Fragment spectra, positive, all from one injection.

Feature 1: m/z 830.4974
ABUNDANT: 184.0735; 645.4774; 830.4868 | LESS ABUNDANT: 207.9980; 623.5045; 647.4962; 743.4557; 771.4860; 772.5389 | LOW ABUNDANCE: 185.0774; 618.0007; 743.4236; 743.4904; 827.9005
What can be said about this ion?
Ion formula C44H74NNaO10P+; adduct and structure open. Likely class: Glycerophospholipids. Retention time: 5.5 min.
Fragment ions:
  830.4868 C44H74NNaO10P+ (precursor)
  743.4236 C40H65NaO9P+ (C4H9NO lost)
  207.9980 C3H8NNaO6P+

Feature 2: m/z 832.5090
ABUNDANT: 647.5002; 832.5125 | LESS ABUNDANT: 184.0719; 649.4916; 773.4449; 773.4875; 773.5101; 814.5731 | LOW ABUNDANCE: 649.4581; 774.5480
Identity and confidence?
Level 3: PS 40:8 | C46H74NO10P | [M+H]+. Retention time: 5.0 min.
Fragment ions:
  832.5125 C46H75NO10P+ (precursor)
  773.5101 C45H74O8P+ (CHNO2 lost)

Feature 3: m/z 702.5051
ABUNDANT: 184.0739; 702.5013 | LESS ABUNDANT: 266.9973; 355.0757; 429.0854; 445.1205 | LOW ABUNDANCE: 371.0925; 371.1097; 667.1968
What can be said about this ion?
phosphatidylcholine; PC 30:2; C38H72NO8P; [M+H]+. Only the total of carbons and double bonds is known. Retention time: 5.2 min.
Fragment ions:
  702.5013 C38H73NO8P+ (precursor)
  184.0739 C5H15NO4P+

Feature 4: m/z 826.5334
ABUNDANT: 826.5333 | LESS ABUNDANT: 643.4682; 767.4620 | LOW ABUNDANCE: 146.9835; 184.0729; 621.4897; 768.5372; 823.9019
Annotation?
C46H78NNaO8P+; most likely C46H78NO8P as [M+Na]+. No structure assigned. Likely class: Glycerophospholipids. Retention time: 5.5 min.
Fragment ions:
  826.5333 C46H78NNaO8P+ (precursor)
  767.4620 C43H69NaO8P+ (C3H9N lost)
  146.9835 C4H4O4P+

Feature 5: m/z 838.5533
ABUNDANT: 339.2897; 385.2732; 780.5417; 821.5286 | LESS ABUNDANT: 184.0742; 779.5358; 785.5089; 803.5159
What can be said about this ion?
Best ion formula, uncertain: C46H81NO10P+. Retention time: 5.2 min.
Fragment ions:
  821.5286 C46H78O10P+ (NH3 lost)
  785.5089 C46H74O8P+ (2 H2O + NH3 lost)
  339.2897 C21H39O3+
  184.0742 C5H15NO4P+

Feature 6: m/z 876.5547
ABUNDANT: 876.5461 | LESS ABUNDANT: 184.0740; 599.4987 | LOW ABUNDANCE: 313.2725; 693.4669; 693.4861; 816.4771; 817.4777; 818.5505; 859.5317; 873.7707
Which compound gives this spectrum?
Precursor ion composition C45H83NO13P+; no structure assigned. Retention time: 5.5 min.
Fragment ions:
  859.5317 C45H80O13P+ (NH3 lost)
  818.5505 C43H81NO11P+ (C2H2O2 lost)
  693.4861 C40H70O7P+ (C5H13NO6 lost)
  313.2725 C19H37O3+
  184.0740 C5H15NO4P+

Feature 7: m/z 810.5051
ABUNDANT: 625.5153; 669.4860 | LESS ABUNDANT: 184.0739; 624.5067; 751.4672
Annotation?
Formula only (level 4): ion C47H73NO8P+; adduct uncertain. Retention time: 5.5 min.
Fragment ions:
  751.4672 C45H68O7P+ (C2H5NO lost)
  184.0739 C5H15NO4P+

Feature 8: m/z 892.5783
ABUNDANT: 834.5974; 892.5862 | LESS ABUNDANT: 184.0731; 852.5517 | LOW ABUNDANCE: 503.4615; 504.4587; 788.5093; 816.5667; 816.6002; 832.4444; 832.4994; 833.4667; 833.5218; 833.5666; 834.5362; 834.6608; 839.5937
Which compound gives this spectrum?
The ion is best explained as C53H83NO8P+. Retention time: 5.3 min.
Fragment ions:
  892.5862 C53H83NO8P+ (precursor)
  852.5517 C50H79NO8P+ (C3H4 lost)
  504.4587 C36H58N+
  184.0731 C5H15NO4P+

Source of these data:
Source: Mus musculus
Method: positive ion mode
Genotype: db/m control
Material: Kidney
Health: control
Project: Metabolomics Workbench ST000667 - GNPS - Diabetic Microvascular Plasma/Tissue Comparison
